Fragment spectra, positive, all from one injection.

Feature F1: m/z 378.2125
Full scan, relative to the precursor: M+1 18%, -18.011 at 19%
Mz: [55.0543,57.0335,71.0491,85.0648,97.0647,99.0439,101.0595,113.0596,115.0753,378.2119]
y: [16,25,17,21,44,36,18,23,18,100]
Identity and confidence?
The ion is C17H32NO8+. Confidence 0.91. Retention 306 s. Energy setting: 32.
Structure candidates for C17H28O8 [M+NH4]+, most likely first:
- 12% C(OCC(COCC1CO1)(COCC1CO1)COCC1CO1)C1CO1
- 88% other
Peak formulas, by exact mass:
- 55.0543 = C4H7+
- 57.0335 = C3H5O+
- 71.0491 = C4H7O+
- 85.0648 = C5H9O+
- 97.0647 = C6H9O+
- 99.0439 = C5H7O2+
- 101.0595 = C5H9O2+
- 113.0596 = C6H9O2+
- 115.0753 = C6H11O2+
- 378.2119 = C17H32NO8+ precursor

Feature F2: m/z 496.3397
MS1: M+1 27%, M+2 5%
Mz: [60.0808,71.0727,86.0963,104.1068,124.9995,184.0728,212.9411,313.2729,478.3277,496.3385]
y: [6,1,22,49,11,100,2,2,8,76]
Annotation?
Fragments are those of a lysophosphatidylcholine. Mass fits LPC 16:0, C24H50NO7P, as [M+H]+. Branching and the place of the chain on the backbone are not determined. Retention 305 s. Energy setting: 32.
Peak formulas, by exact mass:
- 60.0808 = C3H10N+
- 86.0963 = C5H12N+
- 104.1068 = C5H14NO+
- 124.9995 = C2H6O4P+
- 184.0728 = C5H15NO4P+
- 478.3277 = C24H49NO6P+
- 496.3385 = C24H51NO7P+ precursor

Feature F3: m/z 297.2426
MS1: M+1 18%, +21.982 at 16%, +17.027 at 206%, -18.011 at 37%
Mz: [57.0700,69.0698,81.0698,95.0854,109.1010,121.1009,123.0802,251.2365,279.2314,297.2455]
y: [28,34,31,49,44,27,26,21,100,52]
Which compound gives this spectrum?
No annotation. Retention 308 s. Energy setting: 32.

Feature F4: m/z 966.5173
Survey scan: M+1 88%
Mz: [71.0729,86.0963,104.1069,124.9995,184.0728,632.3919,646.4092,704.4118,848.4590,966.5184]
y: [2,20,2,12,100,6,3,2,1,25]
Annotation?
Unassigned. Retention 316 s. Energy setting: 32.

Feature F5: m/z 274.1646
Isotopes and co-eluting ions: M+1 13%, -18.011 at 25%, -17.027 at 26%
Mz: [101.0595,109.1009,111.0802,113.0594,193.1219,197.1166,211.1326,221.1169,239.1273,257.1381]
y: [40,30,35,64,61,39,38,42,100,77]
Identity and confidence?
The ion is C13H24NO5+. Confidence 1.00. Retention 312 s. Energy setting: 32.
Peak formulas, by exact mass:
- 101.0595 = C5H9O2+
- 109.1009 = C8H13+
- 111.0802 = C7H11O+
- 113.0594 = C6H9O2+
- 193.1219 = C12H17O2+
- 197.1166 = C11H17O3+
- 211.1326 = C12H19O3+
- 221.1169 = C13H17O3+
- 239.1273 = C13H19O4+
- 257.1381 = C13H21O5+

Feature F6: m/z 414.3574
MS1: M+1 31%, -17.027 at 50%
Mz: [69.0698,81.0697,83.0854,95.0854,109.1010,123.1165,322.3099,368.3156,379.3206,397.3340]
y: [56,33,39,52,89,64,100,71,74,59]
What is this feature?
The ion is C24H48NO4+. Confidence 0.99. Retention 310 s. Energy setting: 32.
Peak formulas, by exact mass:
- 69.0698 = C5H9+
- 81.0697 = C6H9+
- 83.0854 = C6H11+
- 95.0854 = C7H11+
- 109.1010 = C8H13+
- 322.3099 = C21H40NO+
- 368.3156 = C22H42NO3+
- 379.3206 = C24H43O3+

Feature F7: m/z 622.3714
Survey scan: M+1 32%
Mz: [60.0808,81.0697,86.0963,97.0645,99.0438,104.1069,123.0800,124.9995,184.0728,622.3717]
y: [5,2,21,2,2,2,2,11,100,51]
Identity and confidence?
The ion is C30H57NO10P+. Likely class: Glycerophospholipids. Confidence 0.97. Retention 312 s. Energy setting: 32.
Peak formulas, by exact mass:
- 60.0808 = C3H10N+
- 86.0963 = C5H12N+
- 124.9995 = C2H6O4P+
- 184.0728 = C5H15NO4P+
- 622.3717 = C30H57NO10P+ precursor

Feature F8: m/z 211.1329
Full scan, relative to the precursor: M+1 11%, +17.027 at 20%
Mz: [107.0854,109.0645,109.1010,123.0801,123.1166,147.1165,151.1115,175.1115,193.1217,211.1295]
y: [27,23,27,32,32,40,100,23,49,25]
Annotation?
The ion is C12H19O3+. Confidence 1.00. Retention 305 s. Energy setting: 32.
Peak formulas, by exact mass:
- 107.0854 = C8H11+
- 109.0645 = C7H9O+
- 109.1010 = C8H13+
- 147.1165 = C11H15+
- 151.1115 = C10H15O+
- 175.1115 = C12H15O+
- 193.1217 = C12H17O2+

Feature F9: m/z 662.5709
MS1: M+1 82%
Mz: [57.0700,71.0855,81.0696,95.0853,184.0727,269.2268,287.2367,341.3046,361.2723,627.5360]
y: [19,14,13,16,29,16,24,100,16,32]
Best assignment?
Lipid: DG 18:0_20:4 (C41H72O5, [M+NH4]+). Double-bond positions are not determined. Retention 314 s. Energy setting: 32.
Peak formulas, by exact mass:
- 57.0700 = C4H9+
- 71.0855 = C5H11+
- 81.0696 = C6H9+
- 95.0853 = C7H11+
- 269.2268 = C20H29+
- 287.2367 = C20H31O+
- 341.3046 = C21H41O3+
- 361.2723 = C23H37O3+
- 627.5360 = C41H71O4+

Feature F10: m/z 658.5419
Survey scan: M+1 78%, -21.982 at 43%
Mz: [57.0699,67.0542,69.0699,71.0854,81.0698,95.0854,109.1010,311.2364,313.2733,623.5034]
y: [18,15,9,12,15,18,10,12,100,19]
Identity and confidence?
[M+NH4]+ of DG 16:0_22:6, C41H68O5 (rule-based lipid annotation). Retention 313 s. Energy setting: 32.
Peak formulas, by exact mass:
- 57.0699 = C4H9+
- 67.0542 = C5H7+
- 69.0699 = C5H9+
- 71.0854 = C5H11+
- 81.0698 = C6H9+
- 95.0854 = C7H11+
- 109.1010 = C8H13+
- 311.2364 = C22H31O+
- 313.2733 = C19H37O3+
- 623.5034 = C41H67O4+

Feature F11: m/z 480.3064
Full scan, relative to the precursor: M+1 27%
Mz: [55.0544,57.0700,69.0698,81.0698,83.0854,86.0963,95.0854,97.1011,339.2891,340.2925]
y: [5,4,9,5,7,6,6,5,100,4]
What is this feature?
lysophosphatidylethanolamine; LPE 18:1; C23H46NO7P; [M+H]+. Retention 317 s. Energy setting: 32.
Peak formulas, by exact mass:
- 55.0544 = C4H7+
- 69.0698 = C5H9+
- 81.0698 = C6H9+
- 83.0854 = C6H11+
- 95.0854 = C7H11+
- 97.1011 = C7H13+
- 339.2891 = C21H39O3+

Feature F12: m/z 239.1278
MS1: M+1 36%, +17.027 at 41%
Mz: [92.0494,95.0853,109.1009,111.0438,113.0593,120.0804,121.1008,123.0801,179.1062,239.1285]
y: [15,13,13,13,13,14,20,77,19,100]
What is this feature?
Unassigned. Retention 314 s. Energy setting: 32.

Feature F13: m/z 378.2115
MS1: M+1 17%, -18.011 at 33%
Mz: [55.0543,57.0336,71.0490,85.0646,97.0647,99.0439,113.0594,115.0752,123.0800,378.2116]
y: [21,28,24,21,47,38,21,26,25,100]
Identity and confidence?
The ion is C17H32NO8+. Confidence 0.91. Retention 319 s. Energy setting: 32.
Structure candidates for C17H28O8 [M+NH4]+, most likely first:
- 12% C(OCC(COCC1CO1)(COCC1CO1)COCC1CO1)C1CO1
- 88% other
Peak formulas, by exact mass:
- 55.0543 = C4H7+
- 57.0336 = C3H5O+
- 71.0490 = C4H7O+
- 85.0646 = C5H9O+
- 97.0647 = C6H9O+
- 99.0439 = C5H7O2+
- 113.0594 = C6H9O2+
- 115.0752 = C6H11O2+
- 378.2116 = C17H32NO8+ precursor

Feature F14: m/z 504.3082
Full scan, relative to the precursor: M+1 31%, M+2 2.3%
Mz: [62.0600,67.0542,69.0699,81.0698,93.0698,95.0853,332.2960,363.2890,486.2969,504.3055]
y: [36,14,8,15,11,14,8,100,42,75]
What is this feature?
Lipid: LPE 20:3 (C25H46NO7P, [M+H]+). Retention 306 s. Energy setting: 32.
Peak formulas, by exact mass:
- 62.0600 = C2H8NO+
- 67.0542 = C5H7+
- 69.0699 = C5H9+
- 81.0698 = C6H9+
- 93.0698 = C7H9+
- 95.0853 = C7H11+
- 332.2960 = C22H38NO+
- 363.2890 = C23H39O3+
- 486.2969 = C25H45NO6P+
- 504.3055 = C25H47NO7P+ precursor

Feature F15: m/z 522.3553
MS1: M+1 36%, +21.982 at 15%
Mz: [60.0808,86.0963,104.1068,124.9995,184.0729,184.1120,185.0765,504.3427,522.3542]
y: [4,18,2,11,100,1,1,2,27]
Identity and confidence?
Lipid: LPC 18:1 (C26H52NO7P, [M+H]+). Retention 306 s. Energy setting: 32.
Peak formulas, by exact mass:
- 60.0808 = C3H10N+
- 86.0963 = C5H12N+
- 124.9995 = C2H6O4P+
- 184.0729 = C5H15NO4P+
- 522.3542 = C26H53NO7P+ precursor

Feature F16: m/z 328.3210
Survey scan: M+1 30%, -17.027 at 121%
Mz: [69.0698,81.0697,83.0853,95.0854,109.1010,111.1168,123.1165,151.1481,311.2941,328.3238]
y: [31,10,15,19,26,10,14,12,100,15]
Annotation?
The ion is C20H42NO2+. Confidence 1.00. Retention 317 s. Energy setting: 32.
Peak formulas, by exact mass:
- 69.0698 = C5H9+
- 81.0697 = C6H9+
- 83.0853 = C6H11+
- 95.0854 = C7H11+
- 109.1010 = C8H13+
- 111.1168 = C8H15+
- 151.1481 = C11H19+
- 311.2941 = C20H39O2+
- 328.3238 = C20H42NO2+ precursor

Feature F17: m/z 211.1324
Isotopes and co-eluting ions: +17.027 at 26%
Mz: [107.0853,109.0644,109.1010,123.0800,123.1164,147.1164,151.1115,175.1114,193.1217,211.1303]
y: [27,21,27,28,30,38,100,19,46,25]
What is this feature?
The ion is C12H19O3+. Confidence 1.00. Retention 313 s. Energy setting: 32.
Peak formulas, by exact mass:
- 107.0853 = C8H11+
- 109.0644 = C7H9O+
- 109.1010 = C8H13+
- 147.1164 = C11H15+
- 151.1115 = C10H15O+
- 175.1114 = C12H15O+
- 193.1217 = C12H17O2+
- 211.1303 = C12H19O3+ precursor

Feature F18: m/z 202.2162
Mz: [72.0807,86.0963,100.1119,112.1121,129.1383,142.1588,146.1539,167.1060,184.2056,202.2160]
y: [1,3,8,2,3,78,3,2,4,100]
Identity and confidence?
C12H28NO+; most likely C12H27NO as [M+H]+. No structure assigned. Likely class: Organonitrogen compounds. Confidence 0.97. Retention 311 s. Energy setting: 32.
Structure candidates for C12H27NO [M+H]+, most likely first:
- 16% 4-(dibutylamino)butan-2-ol, CCCCN(CCCC)CCC(C)O (in silico)
- 84% other
Peak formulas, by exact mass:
- 100.1119 = C6H14N+
- 142.1588 = C9H20N+
- 184.2056 = C12H26N+
- 202.2160 = C12H28NO+ precursor

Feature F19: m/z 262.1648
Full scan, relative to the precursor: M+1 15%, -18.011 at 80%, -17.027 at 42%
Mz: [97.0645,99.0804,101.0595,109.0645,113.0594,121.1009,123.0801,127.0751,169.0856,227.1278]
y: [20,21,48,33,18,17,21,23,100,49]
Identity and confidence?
C12H24NO5+; most likely C12H20O5 as [M+NH4]+. No structure assigned. Confidence 0.98. Retention 312 s. Energy setting: 32.
Peak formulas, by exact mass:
- 97.0645 = C6H9O+
- 99.0804 = C6H11O+
- 101.0595 = C5H9O2+
- 109.0645 = C7H9O+
- 113.0594 = C6H9O2+
- 127.0751 = C7H11O2+
- 169.0856 = C9H13O3+
- 227.1278 = C12H19O4+

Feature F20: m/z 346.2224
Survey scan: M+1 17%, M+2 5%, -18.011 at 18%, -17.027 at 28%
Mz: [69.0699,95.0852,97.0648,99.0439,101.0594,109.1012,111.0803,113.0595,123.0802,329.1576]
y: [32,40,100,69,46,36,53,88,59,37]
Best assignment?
C17H32NO6+; most likely C17H28O6 as [M+NH4]+. No structure assigned. Confidence 0.86. Retention 308 s. Energy setting: 32.
Peak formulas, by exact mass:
- 69.0699 = C5H9+
- 95.0852 = C7H11+
- 97.0648 = C6H9O+
- 99.0439 = C5H7O2+
- 101.0594 = C5H9O2+
- 109.1012 = C8H13+
- 111.0803 = C7H11O+
- 113.0595 = C6H9O2+

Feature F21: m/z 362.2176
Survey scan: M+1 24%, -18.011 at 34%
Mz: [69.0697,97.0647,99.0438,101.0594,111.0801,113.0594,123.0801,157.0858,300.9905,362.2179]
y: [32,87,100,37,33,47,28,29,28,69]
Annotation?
Best ion formula, uncertain: C17H32NO7+. Confidence 0.55. Retention 318 s. Energy setting: 32.
Structure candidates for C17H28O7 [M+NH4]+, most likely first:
- 24% Monic acid A, CC(=CC(=O)O)CC1OCC(CC2OC2C(C)C(C)O)C(O)C1O
- 6% CC(=CC(=O)O)C(O)C1OCC(CC=CC(C)C(C)O)C(O)C1O
- 5% CC=C(C(=O)O)C1OCC(CC2OC2C(C)C(C)O)C(O)C1(C)O
- 65% other
Peak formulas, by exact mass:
- 69.0697 = C5H9+
- 97.0647 = C6H9O+
- 99.0438 = C5H7O2+
- 101.0594 = C5H9O2+
- 111.0801 = C7H11O+
- 113.0594 = C6H9O2+
- 157.0858 = C8H13O3+
- 362.2179 = C17H32NO7+ precursor

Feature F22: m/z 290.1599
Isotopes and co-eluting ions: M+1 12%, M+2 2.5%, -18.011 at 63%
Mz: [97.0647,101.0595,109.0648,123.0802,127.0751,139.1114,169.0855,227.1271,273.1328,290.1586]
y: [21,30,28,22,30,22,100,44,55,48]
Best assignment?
The ion is C13H24NO6+. Confidence 0.98. Retention 308 s. Energy setting: 32.
Peak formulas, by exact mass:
- 97.0647 = C6H9O+
- 101.0595 = C5H9O2+
- 109.0648 = C7H9O+
- 127.0751 = C7H11O2+
- 139.1114 = C9H15O+
- 169.0855 = C9H13O3+
- 227.1271 = C12H19O4+
- 273.1328 = C13H21O6+
- 290.1586 = C13H24NO6+ precursor

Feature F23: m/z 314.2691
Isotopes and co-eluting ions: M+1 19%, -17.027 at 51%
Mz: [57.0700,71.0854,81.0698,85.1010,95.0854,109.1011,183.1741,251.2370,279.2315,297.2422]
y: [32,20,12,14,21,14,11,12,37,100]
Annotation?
Not annotated. Retention 307 s. Energy setting: 32.

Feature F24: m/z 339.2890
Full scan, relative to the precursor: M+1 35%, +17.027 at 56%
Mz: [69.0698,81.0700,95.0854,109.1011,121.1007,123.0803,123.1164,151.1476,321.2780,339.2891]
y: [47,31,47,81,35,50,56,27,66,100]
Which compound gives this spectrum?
The ion is C21H39O3+. Confidence 0.99. Retention 313 s. Energy setting: 32.
Peak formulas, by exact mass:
- 69.0698 = C5H9+
- 81.0700 = C6H9+
- 95.0854 = C7H11+
- 109.1011 = C8H13+
- 151.1476 = C11H19+
- 321.2780 = C21H37O2+
- 339.2891 = C21H39O3+ precursor

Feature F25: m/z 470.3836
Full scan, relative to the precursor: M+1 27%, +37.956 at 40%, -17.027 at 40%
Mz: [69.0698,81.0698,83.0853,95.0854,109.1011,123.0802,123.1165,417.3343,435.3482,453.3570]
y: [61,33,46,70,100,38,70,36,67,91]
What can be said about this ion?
C27H52NO5+; most likely C27H48O5 as [M+NH4]+. No structure assigned. Confidence 0.82. Retention 304 s. Energy setting: 32.
Peak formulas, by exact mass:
- 69.0698 = C5H9+
- 81.0698 = C6H9+
- 83.0853 = C6H11+
- 95.0854 = C7H11+
- 109.1011 = C8H13+
- 417.3343 = C27H45O3+
- 435.3482 = C27H47O4+
- 453.3570 = C27H49O5+

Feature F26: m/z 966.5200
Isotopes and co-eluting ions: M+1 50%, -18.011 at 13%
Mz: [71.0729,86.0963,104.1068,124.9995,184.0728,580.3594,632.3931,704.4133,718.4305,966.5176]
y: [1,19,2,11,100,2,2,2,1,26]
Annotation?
No annotation. Retention 308 s. Energy setting: 32.

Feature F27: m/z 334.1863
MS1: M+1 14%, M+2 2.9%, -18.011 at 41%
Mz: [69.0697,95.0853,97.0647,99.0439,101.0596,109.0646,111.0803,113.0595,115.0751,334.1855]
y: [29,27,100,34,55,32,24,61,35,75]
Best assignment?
C15H28NO7+; most likely C15H24O7 as [M+NH4]+. No structure assigned. Confidence 0.90. Retention 307 s. Energy setting: 32.
Peak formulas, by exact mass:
- 69.0697 = C5H9+
- 95.0853 = C7H11+
- 97.0647 = C6H9O+
- 99.0439 = C5H7O2+
- 101.0596 = C5H9O2+
- 109.0646 = C7H9O+
- 111.0803 = C7H11O+
- 113.0595 = C6H9O2+
- 115.0751 = C6H11O2+
- 334.1855 = C15H28NO7+ precursor

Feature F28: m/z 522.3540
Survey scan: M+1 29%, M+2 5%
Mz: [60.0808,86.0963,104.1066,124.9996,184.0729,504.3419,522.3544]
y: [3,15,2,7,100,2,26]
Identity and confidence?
The ion is C26H53NO7P+. Likely class: Glycerophospholipids. Confidence 1.00. Retention 314 s. Energy setting: 32.
Peak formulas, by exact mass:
- 86.0963 = C5H12N+
- 124.9996 = C2H6O4P+
- 184.0729 = C5H15NO4P+
- 522.3544 = C26H53NO7P+ precursor

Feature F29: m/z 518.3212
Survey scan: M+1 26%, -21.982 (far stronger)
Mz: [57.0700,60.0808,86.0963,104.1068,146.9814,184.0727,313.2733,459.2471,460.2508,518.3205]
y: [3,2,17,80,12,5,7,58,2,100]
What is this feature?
Lipid LPC 16:0 (C24H50NO7P, [M+Na]+), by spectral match. Belongs to lysophosphatidylcholine. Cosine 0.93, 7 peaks. Retention 312 s. Energy setting: 32.
Peak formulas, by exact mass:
- 86.0963 = C5H12N+
- 104.1068 = C5H14NO+
- 146.9814 = C2H5NaO4P+
- 313.2733 = C19H37O3+
- 459.2471 = C21H41NaO7P+
- 518.3205 = C24H50NNaO7P+ precursor

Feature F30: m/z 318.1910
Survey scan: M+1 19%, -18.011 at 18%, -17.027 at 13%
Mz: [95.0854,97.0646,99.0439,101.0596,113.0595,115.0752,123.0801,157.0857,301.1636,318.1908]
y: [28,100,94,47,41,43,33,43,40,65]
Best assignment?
The ion is C15H28NO6+. Confidence 0.96. Retention 319 s. Energy setting: 32.
Peak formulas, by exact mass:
- 95.0854 = C7H11+
- 97.0646 = C6H9O+
- 99.0439 = C5H7O2+
- 101.0596 = C5H9O2+
- 113.0595 = C6H9O2+
- 115.0752 = C6H11O2+
- 157.0857 = C8H13O3+
- 301.1636 = C15H25O6+
- 318.1908 = C15H28NO6+ precursor

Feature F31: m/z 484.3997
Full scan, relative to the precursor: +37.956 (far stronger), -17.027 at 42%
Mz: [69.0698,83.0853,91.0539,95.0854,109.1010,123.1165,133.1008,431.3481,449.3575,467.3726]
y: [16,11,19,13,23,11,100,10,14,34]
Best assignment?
Best ion formula, uncertain: C28H54NO5+. Confidence 0.80. Retention 319 s. Energy setting: 32.
Peak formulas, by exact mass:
- 69.0698 = C5H9+
- 83.0853 = C6H11+
- 91.0539 = C7H7+
- 95.0854 = C7H11+
- 109.1010 = C8H13+
- 133.1008 = C10H13+
- 467.3726 = C28H51O5+

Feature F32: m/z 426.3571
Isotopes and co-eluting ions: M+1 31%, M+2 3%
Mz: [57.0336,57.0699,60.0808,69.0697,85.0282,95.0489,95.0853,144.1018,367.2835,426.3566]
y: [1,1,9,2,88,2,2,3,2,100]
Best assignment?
The ion is C25H48NO4+. Likely class: Fatty Acyls. Confidence 1.00. Retention 311 s. Energy setting: 32.
Peak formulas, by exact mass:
- 60.0808 = C3H10N+
- 85.0282 = C4H5O2+
- 426.3566 = C25H48NO4+ precursor

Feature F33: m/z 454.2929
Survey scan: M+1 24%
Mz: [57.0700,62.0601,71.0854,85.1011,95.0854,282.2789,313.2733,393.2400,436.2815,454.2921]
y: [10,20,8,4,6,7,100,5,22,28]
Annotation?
Level 3: LPE 16:0 | C21H44NO7P | [M+H]+. Retention 319 s. Energy setting: 32.
Peak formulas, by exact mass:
- 57.0700 = C4H9+
- 62.0601 = C2H8NO+
- 71.0854 = C5H11+
- 85.1011 = C6H13+
- 95.0854 = C7H11+
- 282.2789 = C18H36NO+
- 313.2733 = C19H37O3+
- 393.2400 = C19H38O6P+
- 436.2815 = C21H43NO6P+
- 454.2921 = C21H45NO7P+ precursor

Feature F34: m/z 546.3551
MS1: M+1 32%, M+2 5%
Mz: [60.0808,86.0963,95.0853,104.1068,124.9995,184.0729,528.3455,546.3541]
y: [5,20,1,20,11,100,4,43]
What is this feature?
Lipid: LPC 20:3 (C28H52NO7P, [M+H]+). Retention 305 s. Energy setting: 32.
Peak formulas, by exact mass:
- 60.0808 = C3H10N+
- 86.0963 = C5H12N+
- 104.1068 = C5H14NO+
- 124.9995 = C2H6O4P+
- 184.0729 = C5H15NO4P+
- 546.3541 = C28H53NO7P+ precursor

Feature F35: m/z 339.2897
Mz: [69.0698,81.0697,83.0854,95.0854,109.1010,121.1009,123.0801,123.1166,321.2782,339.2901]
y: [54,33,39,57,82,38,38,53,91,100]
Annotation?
The ion is C21H39O3+. Likely class: Fatty Acyls. Confidence 1.00. Retention 305 s. Energy setting: 32.
Peak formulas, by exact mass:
- 69.0698 = C5H9+
- 81.0697 = C6H9+
- 83.0854 = C6H11+
- 95.0854 = C7H11+
- 109.1010 = C8H13+
- 321.2782 = C21H37O2+
- 339.2901 = C21H39O3+ precursor

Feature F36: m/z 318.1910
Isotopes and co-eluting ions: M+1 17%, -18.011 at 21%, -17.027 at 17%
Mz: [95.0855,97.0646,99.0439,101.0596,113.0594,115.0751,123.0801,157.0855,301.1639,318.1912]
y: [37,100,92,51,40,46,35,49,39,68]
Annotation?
The ion is C15H28NO6+. Confidence 0.98. Retention 311 s. Energy setting: 32.
Peak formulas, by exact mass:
- 95.0855 = C7H11+
- 97.0646 = C6H9O+
- 99.0439 = C5H7O2+
- 101.0596 = C5H9O2+
- 113.0594 = C6H9O2+
- 115.0751 = C6H11O2+
- 157.0855 = C8H13O3+
- 301.1639 = C15H25O6+
- 318.1912 = C15H28NO6+ precursor

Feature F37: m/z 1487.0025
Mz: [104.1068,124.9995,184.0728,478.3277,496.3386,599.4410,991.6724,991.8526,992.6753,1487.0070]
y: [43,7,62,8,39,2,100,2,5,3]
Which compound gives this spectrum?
Not annotated. Retention 314 s. Energy setting: 32.

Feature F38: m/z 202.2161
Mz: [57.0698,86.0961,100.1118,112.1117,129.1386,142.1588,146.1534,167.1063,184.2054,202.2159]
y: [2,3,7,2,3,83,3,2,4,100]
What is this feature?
C12H28NO+; most likely C12H27NO as [M+H]+. No structure assigned. Likely class: Organonitrogen compounds. Confidence 0.97. Retention 320 s. Energy setting: 32.
Structure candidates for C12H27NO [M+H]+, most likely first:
- 16% 4-(dibutylamino)butan-2-ol, CCCCN(CCCC)CCC(C)O (in silico)
- 84% other
Peak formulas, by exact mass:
- 100.1118 = C6H14N+
- 142.1588 = C9H20N+
- 184.2054 = C12H26N+
- 202.2159 = C12H28NO+ precursor

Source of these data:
Organism or sample type: Mus musculus
Instrument: Thermo Q Exactive HF hybrid Orbitrap
Sample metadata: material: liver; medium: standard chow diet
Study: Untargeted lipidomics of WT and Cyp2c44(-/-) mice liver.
